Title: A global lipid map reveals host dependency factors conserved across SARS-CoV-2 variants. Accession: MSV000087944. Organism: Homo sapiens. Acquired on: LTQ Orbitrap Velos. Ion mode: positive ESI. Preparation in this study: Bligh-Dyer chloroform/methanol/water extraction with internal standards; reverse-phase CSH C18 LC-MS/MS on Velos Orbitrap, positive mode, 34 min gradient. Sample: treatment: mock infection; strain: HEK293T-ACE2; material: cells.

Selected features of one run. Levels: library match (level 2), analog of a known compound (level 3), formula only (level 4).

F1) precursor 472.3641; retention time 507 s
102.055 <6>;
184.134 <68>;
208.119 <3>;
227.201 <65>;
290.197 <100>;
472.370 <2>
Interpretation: Ion formula C26H50NO6+; adduct and structure open. Estimated probability 0.93.
Annotated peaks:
- m/z 102.055 C4H8NO2+
- m/z 184.134 C10H18NO2+
- m/z 227.201 C14H27O2+
- m/z 290.197 C14H28NO5+ (C12H22O lost)
- m/z 472.370 precursor

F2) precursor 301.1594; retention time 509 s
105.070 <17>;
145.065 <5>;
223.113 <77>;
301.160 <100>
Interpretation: Ion formula C22H21O+; adduct and structure open. Estimated probability 0.97.
Annotated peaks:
- m/z 105.070 C8H9+ (C14H12O lost)
- m/z 145.065 C10H9O+ (C12H12 lost)
- m/z 223.113 C16H15O+ (C6H6 lost)
- m/z 301.160 precursor

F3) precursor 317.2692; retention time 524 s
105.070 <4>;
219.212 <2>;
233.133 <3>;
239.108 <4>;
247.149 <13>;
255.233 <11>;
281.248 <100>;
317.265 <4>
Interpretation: C18H37O4+; most likely C18H36O4 as [M+H]+. No structure assigned. Class: Fatty Acyls. Estimated probability 0.99.
Ranked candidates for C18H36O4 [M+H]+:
- 9,10-Dihydroxystearic acid, CCCCCCCCC(O)C(O)CCCCCCCC(=O)O (0.16)
- 2-hydroxyethyl 10-hydroxyhexadecanoate, CCCCCCC(O)CCCCCCCCC(=O)OCCO (0.09)
- O=C(CCCCCCCCCCCCCCCO)OCCO (in silico) (0.04)
- other (0.71)
Annotated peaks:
- m/z 255.233 C16H31O2+ (C2H6O2 lost)
- m/z 281.248 C18H33O2+ (2 H2O lost)

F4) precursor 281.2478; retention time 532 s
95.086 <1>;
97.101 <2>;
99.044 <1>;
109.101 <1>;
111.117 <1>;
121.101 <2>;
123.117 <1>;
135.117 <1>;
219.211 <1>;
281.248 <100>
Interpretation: Ion formula C18H33O2+; adduct and structure open. Estimated probability 0.99.
Annotated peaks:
- m/z 95.086 C7H11+ (C11H22O2 lost)
- m/z 97.101 C7H13+ (C11H20O2 lost)
- m/z 99.044 C5H7O2+ (C13H26 lost)
- m/z 109.101 C8H13+ (C10H20O2 lost)
- m/z 111.117 C8H15+ (C10H18O2 lost)
- m/z 121.101 C9H13+ (C9H20O2 lost)
- m/z 123.117 C9H15+ (C9H18O2 lost)
- m/z 135.117 C10H15+ (C8H18O2 lost)
- m/z 219.211 C16H27+ (C2H6O2 lost)
- m/z 281.248 precursor

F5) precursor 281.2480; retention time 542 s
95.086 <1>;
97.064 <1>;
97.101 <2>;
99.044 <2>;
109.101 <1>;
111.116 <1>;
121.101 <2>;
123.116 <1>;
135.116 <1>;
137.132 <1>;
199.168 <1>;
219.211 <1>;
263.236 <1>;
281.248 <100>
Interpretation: Ion formula C18H33O2+; adduct and structure open. Estimated probability 0.98.
Annotated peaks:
- m/z 95.086 C7H11+ (C11H22O2 lost)
- m/z 97.064 C6H9O+ (C12H24O lost)
- m/z 97.101 C7H13+ (C11H20O2 lost)
- m/z 99.044 C5H7O2+ (C13H26 lost)
- m/z 109.101 C8H13+ (C10H20O2 lost)
- m/z 111.116 C8H15+ (C10H18O2 lost)
- m/z 121.101 C9H13+ (C9H20O2 lost)
- m/z 123.116 C9H15+ (C9H18O2 lost)
- m/z 135.116 C10H15+ (C8H18O2 lost)
- m/z 137.132 C10H17+ (C8H16O2 lost)
- m/z 219.211 C16H27+ (C2H6O2 lost)
- m/z 281.248 precursor

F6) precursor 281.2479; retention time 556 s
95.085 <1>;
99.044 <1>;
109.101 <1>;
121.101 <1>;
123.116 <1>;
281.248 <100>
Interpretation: Ion formula C18H33O2+; adduct and structure open. Estimated probability 0.99.
Annotated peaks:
- m/z 95.085 C7H11+ (C11H22O2 lost)
- m/z 99.044 C5H7O2+ (C13H26 lost)
- m/z 109.101 C8H13+ (C10H20O2 lost)
- m/z 121.101 C9H13+ (C9H20O2 lost)
- m/z 123.116 C9H15+ (C9H18O2 lost)
- m/z 281.248 precursor

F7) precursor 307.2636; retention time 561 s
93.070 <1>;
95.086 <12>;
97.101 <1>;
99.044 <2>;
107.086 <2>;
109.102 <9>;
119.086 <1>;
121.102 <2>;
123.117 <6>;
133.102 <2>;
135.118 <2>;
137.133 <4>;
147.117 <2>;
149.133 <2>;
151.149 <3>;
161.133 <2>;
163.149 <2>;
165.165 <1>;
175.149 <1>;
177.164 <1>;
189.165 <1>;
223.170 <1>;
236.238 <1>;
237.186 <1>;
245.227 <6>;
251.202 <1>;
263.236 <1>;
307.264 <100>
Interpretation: Ion formula C20H35O2+; adduct and structure open. Estimated probability 1.00.
Annotated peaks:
- m/z 93.070 C7H9+
- m/z 95.086 C7H11+
- m/z 97.101 C7H13+
- m/z 99.044 C5H7O2+
- m/z 107.086 C8H11+
- m/z 109.102 C8H13+ (C12H22O2 lost)
- m/z 119.086 C9H11+ (C11H24O2 lost)
- m/z 121.102 C9H13+ (C11H22O2 lost)
- m/z 123.117 C9H15+ (C11H20O2 lost)
- m/z 133.102 C10H13+ (C10H22O2 lost)
- m/z 135.118 C10H15+ (C10H20O2 lost)
- m/z 137.133 C10H17+ (C10H18O2 lost)
- m/z 147.117 C11H15+ (C9H20O2 lost)
- m/z 149.133 C11H17+ (C9H18O2 lost)
- m/z 151.149 C11H19+ (C9H16O2 lost)
- m/z 161.133 C12H17+ (C8H18O2 lost)
- m/z 163.149 C12H19+ (C8H16O2 lost)
- m/z 165.165 C12H21+ (C8H14O2 lost)
- m/z 175.149 C13H19+ (C7H16O2 lost)
- m/z 177.164 C13H21+ (C7H14O2 lost)
- m/z 189.165 C14H21+ (C6H14O2 lost)
- m/z 223.170 C14H23O2+ (C6H12 lost)
- m/z 237.186 C15H25O2+ (C5H10 lost)
- m/z 245.227 C18H29+ (C2H6O2 lost)
- m/z 307.264 precursor

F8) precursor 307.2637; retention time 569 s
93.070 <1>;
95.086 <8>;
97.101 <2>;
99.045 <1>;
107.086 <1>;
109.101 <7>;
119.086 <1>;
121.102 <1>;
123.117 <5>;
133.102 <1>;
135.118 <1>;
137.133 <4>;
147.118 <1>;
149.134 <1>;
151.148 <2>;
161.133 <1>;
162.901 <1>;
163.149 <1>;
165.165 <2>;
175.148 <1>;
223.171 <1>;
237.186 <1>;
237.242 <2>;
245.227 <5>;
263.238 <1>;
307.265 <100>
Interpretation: Ion formula C20H35O2+; adduct and structure open. Estimated probability 1.00.
Annotated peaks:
- m/z 93.070 C7H9+
- m/z 95.086 C7H11+
- m/z 97.101 C7H13+
- m/z 99.045 C5H7O2+
- m/z 107.086 C8H11+
- m/z 109.101 C8H13+ (C12H22O2 lost)
- m/z 119.086 C9H11+ (C11H24O2 lost)
- m/z 121.102 C9H13+ (C11H22O2 lost)
- m/z 123.117 C9H15+ (C11H20O2 lost)
- m/z 133.102 C10H13+ (C10H22O2 lost)
- m/z 135.118 C10H15+ (C10H20O2 lost)
- m/z 137.133 C10H17+ (C10H18O2 lost)
- m/z 147.118 C11H15+ (C9H20O2 lost)
- m/z 149.134 C11H17+ (C9H18O2 lost)
- m/z 151.148 C11H19+ (C9H16O2 lost)
- m/z 161.133 C12H17+ (C8H18O2 lost)
- m/z 163.149 C12H19+ (C8H16O2 lost)
- m/z 165.165 C12H21+ (C8H14O2 lost)
- m/z 175.148 C13H19+ (C7H16O2 lost)
- m/z 237.186 C15H25O2+ (C5H10 lost)
- m/z 245.227 C18H29+ (C2H6O2 lost)
- m/z 263.238 C18H31O+ (C2H4O lost)
- m/z 307.265 precursor

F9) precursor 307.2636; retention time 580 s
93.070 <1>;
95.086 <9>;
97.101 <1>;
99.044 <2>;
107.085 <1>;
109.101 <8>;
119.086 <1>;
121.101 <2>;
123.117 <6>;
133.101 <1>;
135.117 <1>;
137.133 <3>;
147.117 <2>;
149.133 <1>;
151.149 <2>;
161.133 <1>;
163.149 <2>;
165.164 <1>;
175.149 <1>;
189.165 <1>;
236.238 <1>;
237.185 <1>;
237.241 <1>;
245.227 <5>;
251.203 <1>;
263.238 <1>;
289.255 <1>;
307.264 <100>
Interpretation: Ion formula C20H35O2+; adduct and structure open. Estimated probability 1.00.
Annotated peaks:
- m/z 93.070 C7H9+
- m/z 95.086 C7H11+
- m/z 97.101 C7H13+
- m/z 99.044 C5H7O2+
- m/z 107.085 C8H11+
- m/z 109.101 C8H13+ (C12H22O2 lost)
- m/z 119.086 C9H11+ (C11H24O2 lost)
- m/z 121.101 C9H13+ (C11H22O2 lost)
- m/z 123.117 C9H15+ (C11H20O2 lost)
- m/z 133.101 C10H13+ (C10H22O2 lost)
- m/z 135.117 C10H15+ (C10H20O2 lost)
- m/z 137.133 C10H17+ (C10H18O2 lost)
- m/z 147.117 C11H15+ (C9H20O2 lost)
- m/z 149.133 C11H17+ (C9H18O2 lost)
- m/z 151.149 C11H19+ (C9H16O2 lost)
- m/z 161.133 C12H17+ (C8H18O2 lost)
- m/z 163.149 C12H19+ (C8H16O2 lost)
- m/z 165.164 C12H21+ (C8H14O2 lost)
- m/z 175.149 C13H19+ (C7H16O2 lost)
- m/z 189.165 C14H21+ (C6H14O2 lost)
- m/z 237.185 C15H25O2+ (C5H10 lost)
- m/z 245.227 C18H29+ (C2H6O2 lost)
- m/z 263.238 C18H31O+ (C2H4O lost)
- m/z 307.264 precursor

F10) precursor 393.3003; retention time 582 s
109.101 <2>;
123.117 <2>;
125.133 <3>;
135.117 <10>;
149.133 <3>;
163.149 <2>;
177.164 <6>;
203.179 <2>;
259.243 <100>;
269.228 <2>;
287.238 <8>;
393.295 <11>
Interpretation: Ion formula C24H41O4+; adduct and structure open. Class: Prenol lipids. Estimated probability 1.00.
Annotated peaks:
- m/z 135.117 C10H15+
- m/z 177.164 C13H21+
- m/z 259.243 C19H31+ (C5H10O4 lost)
- m/z 287.238 C20H31O+ (C4H10O3 lost)

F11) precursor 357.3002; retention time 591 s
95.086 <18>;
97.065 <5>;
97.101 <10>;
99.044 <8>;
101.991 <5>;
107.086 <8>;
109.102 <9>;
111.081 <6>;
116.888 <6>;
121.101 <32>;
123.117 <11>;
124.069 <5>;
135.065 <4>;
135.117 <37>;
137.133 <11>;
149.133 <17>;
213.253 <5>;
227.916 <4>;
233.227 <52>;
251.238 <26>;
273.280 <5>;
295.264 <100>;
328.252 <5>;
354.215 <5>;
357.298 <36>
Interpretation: C21H41O4+; most likely C21H40O4 as [M+H]+. No structure assigned. Estimated probability 0.94.
Ranked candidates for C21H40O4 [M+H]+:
- CCCCCCCC=CCCCCCCCC(=O)OCCOCCO (in silico) (0.16)
- other (0.84)
Annotated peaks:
- m/z 95.086 C7H11+
- m/z 97.065 C6H9O+
- m/z 97.101 C7H13+
- m/z 99.044 C5H7O2+
- m/z 107.086 C8H11+
- m/z 109.102 C8H13+
- m/z 111.081 C7H11O+
- m/z 121.101 C9H13+
- m/z 123.117 C9H15+
- m/z 135.065 C5H11O4+
- m/z 135.117 C10H15+
- m/z 137.133 C10H17+
- m/z 149.133 C11H17+
- m/z 251.238 C17H31O+ (C4H10O3 lost)
- m/z 273.280 C17H37O2+ (C4H4O2 lost)
- m/z 295.264 C19H35O2+ (C2H6O2 lost)
- m/z 357.298 precursor

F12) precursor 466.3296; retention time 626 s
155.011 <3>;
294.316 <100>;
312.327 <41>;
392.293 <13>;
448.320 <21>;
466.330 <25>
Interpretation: C23H49NO6P+; most likely C23H48NO6P as [M+H]+. No structure assigned. Class: Glycerophospholipids. Estimated probability 0.98.
Annotated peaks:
- m/z 294.316 C20H40N+ (C3H9O6P lost)
- m/z 312.327 C20H42NO+ (C3H7O5P lost)
- m/z 392.293 C20H43NO4P+ (C3H6O2 lost)
- m/z 448.320 C23H47NO5P+ (H2O lost)
- m/z 466.330 precursor

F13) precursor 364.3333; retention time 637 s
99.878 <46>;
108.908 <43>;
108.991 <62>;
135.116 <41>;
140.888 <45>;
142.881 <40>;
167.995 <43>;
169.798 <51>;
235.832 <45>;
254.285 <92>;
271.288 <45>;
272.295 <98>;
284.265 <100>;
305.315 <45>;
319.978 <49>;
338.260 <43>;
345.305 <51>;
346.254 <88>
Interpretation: Unassigned.

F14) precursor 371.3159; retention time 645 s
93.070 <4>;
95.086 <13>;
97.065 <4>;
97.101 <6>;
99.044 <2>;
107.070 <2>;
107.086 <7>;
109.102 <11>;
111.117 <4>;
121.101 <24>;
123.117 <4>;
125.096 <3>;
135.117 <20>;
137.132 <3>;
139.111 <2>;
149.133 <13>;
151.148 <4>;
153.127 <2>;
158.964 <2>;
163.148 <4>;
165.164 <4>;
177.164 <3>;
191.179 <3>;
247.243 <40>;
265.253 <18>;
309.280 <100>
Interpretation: C22H43O4+; most likely C22H42O4 as [M+H]+. No structure assigned. Estimated probability 1.00.
Ranked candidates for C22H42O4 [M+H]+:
- 2-(2-hydroxyethoxy)ethyl (Z)-octadec-9-enoate, CCCCCCCCC=CCCCCCCCC(=O)OCCOCCO (0.48)
- other (0.52)
Annotated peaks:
- m/z 95.086 C7H11+
- m/z 97.065 C6H9O+
- m/z 97.101 C7H13+
- m/z 107.086 C8H11+
- m/z 109.102 C8H13+
- m/z 121.101 C9H13+
- m/z 135.117 C10H15+
- m/z 149.133 C11H17+
- m/z 151.148 C11H19+
- m/z 163.148 C12H19+
- m/z 265.253 C18H33O+ (C4H10O3 lost)
- m/z 309.280 C20H37O2+ (C2H6O2 lost)

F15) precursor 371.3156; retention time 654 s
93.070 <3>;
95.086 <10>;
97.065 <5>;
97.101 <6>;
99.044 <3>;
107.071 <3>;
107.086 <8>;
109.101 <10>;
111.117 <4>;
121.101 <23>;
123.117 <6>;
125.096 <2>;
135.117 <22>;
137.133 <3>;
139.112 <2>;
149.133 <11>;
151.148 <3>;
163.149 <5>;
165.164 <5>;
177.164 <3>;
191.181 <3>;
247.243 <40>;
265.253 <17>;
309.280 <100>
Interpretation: C22H43O4+; most likely C22H42O4 as [M+H]+. No structure assigned. Class: Fatty Acyls. Estimated probability 1.00.
Ranked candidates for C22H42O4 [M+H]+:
- 2-(2-hydroxyethoxy)ethyl (Z)-octadec-9-enoate, CCCCCCCCC=CCCCCCCCC(=O)OCCOCCO (0.48)
- other (0.52)
Annotated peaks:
- m/z 95.086 C7H11+
- m/z 97.065 C6H9O+
- m/z 97.101 C7H13+
- m/z 107.086 C8H11+
- m/z 109.101 C8H13+
- m/z 121.101 C9H13+
- m/z 123.117 C9H15+
- m/z 135.117 C10H15+
- m/z 149.133 C11H17+
- m/z 163.149 C12H19+
- m/z 165.164 C12H21+
- m/z 265.253 C18H33O+ (C4H10O3 lost)
- m/z 309.280 C20H37O2+ (C2H6O2 lost)

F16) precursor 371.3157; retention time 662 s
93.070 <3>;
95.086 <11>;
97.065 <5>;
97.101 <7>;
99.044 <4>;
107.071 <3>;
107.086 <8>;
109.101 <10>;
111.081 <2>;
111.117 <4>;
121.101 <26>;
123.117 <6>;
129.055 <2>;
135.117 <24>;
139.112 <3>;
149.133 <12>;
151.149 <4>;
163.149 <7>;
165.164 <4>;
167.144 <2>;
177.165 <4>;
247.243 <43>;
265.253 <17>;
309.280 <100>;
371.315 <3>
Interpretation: C22H43O4+; most likely C22H42O4 as [M+H]+. No structure assigned. Class: Fatty Acyls. Estimated probability 1.00.
Ranked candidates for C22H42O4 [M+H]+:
- 2-(2-hydroxyethoxy)ethyl (Z)-octadec-9-enoate, CCCCCCCCC=CCCCCCCCC(=O)OCCOCCO (0.48)
- other (0.52)
Annotated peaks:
- m/z 95.086 C7H11+
- m/z 97.065 C6H9O+
- m/z 97.101 C7H13+
- m/z 107.086 C8H11+
- m/z 109.101 C8H13+
- m/z 111.117 C8H15+
- m/z 121.101 C9H13+
- m/z 123.117 C9H15+
- m/z 135.117 C10H15+
- m/z 149.133 C11H17+
- m/z 163.149 C12H19+
- m/z 165.164 C12H21+
- m/z 177.165 C13H21+ (C9H22O4 lost)
- m/z 265.253 C18H33O+ (C4H10O3 lost)
- m/z 309.280 C20H37O2+ (C2H6O2 lost)
- m/z 371.315 precursor

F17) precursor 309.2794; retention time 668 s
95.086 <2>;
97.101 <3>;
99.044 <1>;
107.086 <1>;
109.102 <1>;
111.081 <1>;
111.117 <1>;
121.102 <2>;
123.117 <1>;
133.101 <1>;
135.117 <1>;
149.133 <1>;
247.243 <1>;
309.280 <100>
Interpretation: Ion formula C20H37O2+; adduct and structure open. Estimated probability 1.00.
Annotated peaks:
- m/z 95.086 C7H11+
- m/z 97.101 C7H13+
- m/z 99.044 C5H7O2+
- m/z 107.086 C8H11+
- m/z 109.102 C8H13+
- m/z 111.081 C7H11O+ (C13H26O lost)
- m/z 111.117 C8H15+ (C12H22O2 lost)
- m/z 121.102 C9H13+ (C11H24O2 lost)
- m/z 123.117 C9H15+ (C11H22O2 lost)
- m/z 133.101 C10H13+ (C10H24O2 lost)
- m/z 135.117 C10H15+ (C10H22O2 lost)
- m/z 149.133 C11H17+ (C9H20O2 lost)
- m/z 247.243 C18H31+ (C2H6O2 lost)
- m/z 309.280 precursor

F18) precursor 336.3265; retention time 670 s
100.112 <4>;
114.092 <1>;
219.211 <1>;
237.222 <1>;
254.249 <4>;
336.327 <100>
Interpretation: C22H42NO+; most likely C22H41NO as [M+H]+. No structure assigned. Estimated probability 0.71.
Annotated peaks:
- m/z 100.112 C6H14N+
- m/z 114.092 C6H12NO+
- m/z 219.211 C16H27+ (C6H15NO lost)
- m/z 237.222 C16H29O+ (C6H13N lost)
- m/z 254.249 C16H32NO+ (C6H10 lost)
- m/z 336.327 precursor

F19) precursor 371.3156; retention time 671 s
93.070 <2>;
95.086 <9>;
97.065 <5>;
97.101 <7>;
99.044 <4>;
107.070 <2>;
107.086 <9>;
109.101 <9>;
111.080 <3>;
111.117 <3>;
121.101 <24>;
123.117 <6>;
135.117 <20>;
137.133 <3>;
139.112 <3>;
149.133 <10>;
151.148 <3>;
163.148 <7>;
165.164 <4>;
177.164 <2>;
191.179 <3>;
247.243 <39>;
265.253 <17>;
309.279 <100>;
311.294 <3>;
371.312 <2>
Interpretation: C22H43O4+; most likely C22H42O4 as [M+H]+. No structure assigned. Estimated probability 1.00.
Ranked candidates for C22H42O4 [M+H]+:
- 2-(2-hydroxyethoxy)ethyl (Z)-octadec-9-enoate, CCCCCCCCC=CCCCCCCCC(=O)OCCOCCO (0.48)
- other (0.52)
Annotated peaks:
- m/z 95.086 C7H11+
- m/z 97.065 C6H9O+
- m/z 97.101 C7H13+
- m/z 99.044 C5H7O2+
- m/z 107.086 C8H11+
- m/z 109.101 C8H13+
- m/z 121.101 C9H13+
- m/z 123.117 C9H15+
- m/z 135.117 C10H15+
- m/z 149.133 C11H17+
- m/z 163.148 C12H19+
- m/z 165.164 C12H21+
- m/z 265.253 C18H33O+ (C4H10O3 lost)
- m/z 309.279 C20H37O2+ (C2H6O2 lost)
- m/z 371.312 precursor

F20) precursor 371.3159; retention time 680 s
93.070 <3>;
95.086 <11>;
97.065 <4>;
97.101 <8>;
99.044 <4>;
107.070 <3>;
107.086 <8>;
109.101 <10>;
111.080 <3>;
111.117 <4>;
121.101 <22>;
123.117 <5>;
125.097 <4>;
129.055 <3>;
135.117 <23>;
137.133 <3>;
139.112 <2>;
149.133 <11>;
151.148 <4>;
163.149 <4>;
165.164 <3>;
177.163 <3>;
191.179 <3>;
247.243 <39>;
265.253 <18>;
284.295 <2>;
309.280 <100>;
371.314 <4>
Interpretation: C22H43O4+; most likely C22H42O4 as [M+H]+. No structure assigned. Estimated probability 1.00.
Ranked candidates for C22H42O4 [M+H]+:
- 2-(2-hydroxyethoxy)ethyl (Z)-octadec-9-enoate, CCCCCCCCC=CCCCCCCCC(=O)OCCOCCO (0.48)
- other (0.52)
Annotated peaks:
- m/z 95.086 C7H11+
- m/z 97.101 C7H13+
- m/z 107.086 C8H11+
- m/z 109.101 C8H13+
- m/z 121.101 C9H13+
- m/z 123.117 C9H15+
- m/z 135.117 C10H15+
- m/z 149.133 C11H17+
- m/z 151.148 C11H19+
- m/z 265.253 C18H33O+ (C4H10O3 lost)
- m/z 309.280 C20H37O2+ (C2H6O2 lost)
- m/z 371.314 precursor

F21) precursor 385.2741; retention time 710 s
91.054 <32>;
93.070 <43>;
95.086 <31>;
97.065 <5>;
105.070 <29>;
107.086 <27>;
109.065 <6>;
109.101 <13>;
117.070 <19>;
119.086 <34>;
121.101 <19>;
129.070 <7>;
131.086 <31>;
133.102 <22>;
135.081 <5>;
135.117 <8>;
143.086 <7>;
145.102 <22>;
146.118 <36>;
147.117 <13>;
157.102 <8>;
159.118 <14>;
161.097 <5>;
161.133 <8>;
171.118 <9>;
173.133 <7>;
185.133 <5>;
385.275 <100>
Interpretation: Ion formula C25H37O3+; adduct and structure open. Estimated probability 1.00.
Annotated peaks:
- m/z 91.054 C7H7+
- m/z 93.070 C7H9+
- m/z 95.086 C7H11+
- m/z 97.065 C6H9O+
- m/z 105.070 C8H9+
- m/z 107.086 C8H11+
- m/z 109.065 C7H9O+
- m/z 109.101 C8H13+
- m/z 117.070 C9H9+
- m/z 119.086 C9H11+
- m/z 121.101 C9H13+
- m/z 129.070 C10H9+
- m/z 131.086 C10H11+
- m/z 133.102 C10H13+
- m/z 135.081 C9H11O+
- m/z 135.117 C10H15+
- m/z 143.086 C11H11+
- m/z 145.102 C11H13+
- m/z 147.117 C11H15+
- m/z 157.102 C12H13+
- m/z 159.118 C12H15+
- m/z 161.097 C11H13O+
- m/z 161.133 C12H17+
- m/z 171.118 C13H15+
- m/z 173.133 C13H17+
- m/z 185.133 C14H17+
- m/z 385.275 precursor

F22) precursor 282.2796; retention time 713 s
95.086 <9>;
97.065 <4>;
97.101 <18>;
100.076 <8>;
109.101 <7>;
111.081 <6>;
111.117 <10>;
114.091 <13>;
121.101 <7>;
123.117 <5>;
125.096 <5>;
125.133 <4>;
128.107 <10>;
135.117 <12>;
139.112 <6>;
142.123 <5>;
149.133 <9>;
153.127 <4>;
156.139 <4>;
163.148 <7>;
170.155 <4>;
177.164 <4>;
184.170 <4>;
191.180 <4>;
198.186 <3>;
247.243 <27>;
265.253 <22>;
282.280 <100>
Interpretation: Lipid FA 18:1 amide (C18H35NO, [M+H]+), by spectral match. Belongs to fatty acid amide.
Annotated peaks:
- m/z 95.086 C7H11+ (C11H25NO lost)
- m/z 97.065 C6H9O+ (C12H27N lost)
- m/z 97.101 C7H13+ (C11H23NO lost)
- m/z 100.076 C5H10NO+ (C13H26 lost)
- m/z 109.101 C8H13+ (C10H23NO lost)
- m/z 111.081 C7H11O+ (C11H25N lost)
- m/z 111.117 C8H15+ (C10H21NO lost)
- m/z 114.091 C6H12NO+ (C12H24 lost)
- m/z 121.101 C9H13+ (C9H23NO lost)
- m/z 123.117 C9H15+ (C9H21NO lost)
- m/z 125.096 C8H13O+ (C10H23N lost)
- m/z 125.133 C9H17+ (C9H19NO lost)
- m/z 128.107 C7H14NO+ (C11H22 lost)
- m/z 135.117 C10H15+ (C8H21NO lost)
- m/z 139.112 C9H15O+ (C9H21N lost)
- m/z 142.123 C8H16NO+ (C10H20 lost)
- m/z 149.133 C11H17+ (C7H19NO lost)
- m/z 153.127 C10H17O+ (C8H19N lost)
- m/z 156.139 C9H18NO+ (C9H18 lost)
- m/z 170.155 C10H20NO+ (C8H16 lost)
- m/z 184.170 C11H22NO+ (C7H14 lost)
- m/z 198.186 C12H24NO+ (C6H12 lost)
- m/z 247.243 C18H31+ (H2O + NH3 lost)
- m/z 265.253 C18H33O+ (NH3 lost)
- m/z 282.280 precursor
